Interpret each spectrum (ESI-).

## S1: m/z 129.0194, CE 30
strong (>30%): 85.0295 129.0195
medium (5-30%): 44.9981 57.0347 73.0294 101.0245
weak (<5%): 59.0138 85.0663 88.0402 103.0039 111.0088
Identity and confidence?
Main product ions: 103.0039 C3H3O4-, 101.0245 C4H5O3-, 85.0295 C4H5O2-, 73.0294 C3H5O2-, 57.0347 C3H5O-, 44.9981 CHO2-. C5H5O4-; most likely C5H6O4 as [M-H]-. No structure assigned. tR 2.2 min.
Chance of each structure for C5H6O4 [M-H]-: Citraconic acid, CC(=CC(=O)O)C(=O)O, p=0.16; 2-methyl-3,4-dioxobutanoic acid, CC(C(=O)O)C(=O)C=O, p=0.07; O=C1CCC(C(=O)O)O1, p=0.04; 2,5-dioxopentanoic acid, O=CCCC(=O)C(=O)O, p=0.04; other, p=0.69

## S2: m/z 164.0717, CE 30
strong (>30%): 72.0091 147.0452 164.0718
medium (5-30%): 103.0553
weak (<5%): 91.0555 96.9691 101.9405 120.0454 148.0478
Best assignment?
Assigned ions: 147.0452 C9H7O2-, 103.0553 C8H7-, 91.0555 C7H7-, 72.0091 C2H2NO2-. [M-H]- of C9H11NO2: Phenylalanine, NC(Cc1ccccc1)C(=O)O. Likely class: Carboxylic acids and derivatives. tR 2.2 min.
Chance of each structure for C9H11NO2 [M-H]-: Phenylalanine, NC(Cc1ccccc1)C(=O)O, p=0.97; other, p=0.03

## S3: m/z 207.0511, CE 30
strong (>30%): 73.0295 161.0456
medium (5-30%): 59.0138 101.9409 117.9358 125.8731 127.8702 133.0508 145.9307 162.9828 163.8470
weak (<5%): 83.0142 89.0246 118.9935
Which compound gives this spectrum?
Main product ions: 161.0456 C6H9O5-, 133.0508 C5H9O4-, 73.0295 C3H5O2-, 59.0138 C2H3O2-. The ion is C7H11O7-. tR 2.2 min.

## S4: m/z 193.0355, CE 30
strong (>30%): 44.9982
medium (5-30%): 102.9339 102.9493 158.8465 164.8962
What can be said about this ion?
The ion is C6H9O7-. tR 2.2 min.

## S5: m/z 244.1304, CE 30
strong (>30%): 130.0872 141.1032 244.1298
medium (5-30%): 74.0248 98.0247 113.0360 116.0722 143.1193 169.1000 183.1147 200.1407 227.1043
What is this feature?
The ion is C10H18N3O4-. Likely class: Carboxylic acids and derivatives. tR 2.2 min.

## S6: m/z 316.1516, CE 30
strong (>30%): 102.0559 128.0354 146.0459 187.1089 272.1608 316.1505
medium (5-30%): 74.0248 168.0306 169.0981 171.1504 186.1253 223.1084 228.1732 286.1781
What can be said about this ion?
Assigned ions: 272.1608 C12H22N3O4-, 187.1089 C8H15N2O3-, 169.0981 C8H13N2O2-, 146.0459 C5H8NO4-, 128.0354 C5H6NO3-, 102.0559 C4H8NO2-. The ion is C13H22N3O6-. tR 2.2 min.

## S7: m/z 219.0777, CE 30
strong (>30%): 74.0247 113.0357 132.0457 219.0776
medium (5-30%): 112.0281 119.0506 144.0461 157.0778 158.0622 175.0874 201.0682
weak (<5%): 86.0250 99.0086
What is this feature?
Fragment formulas: 144.0461 C9H6NO-, 132.0457 C8H6NO-, 113.0357 C4H5N2O2-, 74.0247 C2H4NO2-. The ion is C11H11N2O3-. tR 2.2 min.

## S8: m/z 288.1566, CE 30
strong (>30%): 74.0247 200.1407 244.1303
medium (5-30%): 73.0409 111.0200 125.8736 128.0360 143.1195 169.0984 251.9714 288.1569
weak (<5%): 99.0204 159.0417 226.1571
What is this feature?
Assigned ions: 244.1303 C10H18N3O4-, 200.1407 C9H18N3O2-, 74.0247 C2H4NO2-. C12H22N3O5-; most likely C12H23N3O5 as [M-H]-. No structure assigned. tR 2.2 min.
Chance of each structure for C12H23N3O5 [M-H]-: Gly-Ile-Thr, CCC(C)C(NC(=O)CN)C(=O)NC(C(=O)O)C(C)O, p=0.09; Leu-Gly-Thr, CC(C)CC(N)C(=O)NCC(=O)NC(C(=O)O)C(C)O, p=0.05; Gly-Leu-Thr, CC(C)CC(NC(=O)CN)C(=O)NC(C(=O)O)C(C)O, p=0.03; other, p=0.83

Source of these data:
Species: Lacticaseibacillus casei
MS platform: Thermo Orbitrap Exploris 120
Study design: Evolved and wild-type Lacticaseibacillus casei were exposed to hydrogen peroxide oxidative stress for 2 hours. Untargeted metabolomics compared the metabolic pathways of the two strains in positive and negative ion modes.
Sample metadata: time: 2 hours; dose: 1.5 mM; treatment: hydrogen peroxide oxidative stress; genotype: wild type; method: negative ion mode, reversed phase; material: bacterial cells; medium: MRS
Study: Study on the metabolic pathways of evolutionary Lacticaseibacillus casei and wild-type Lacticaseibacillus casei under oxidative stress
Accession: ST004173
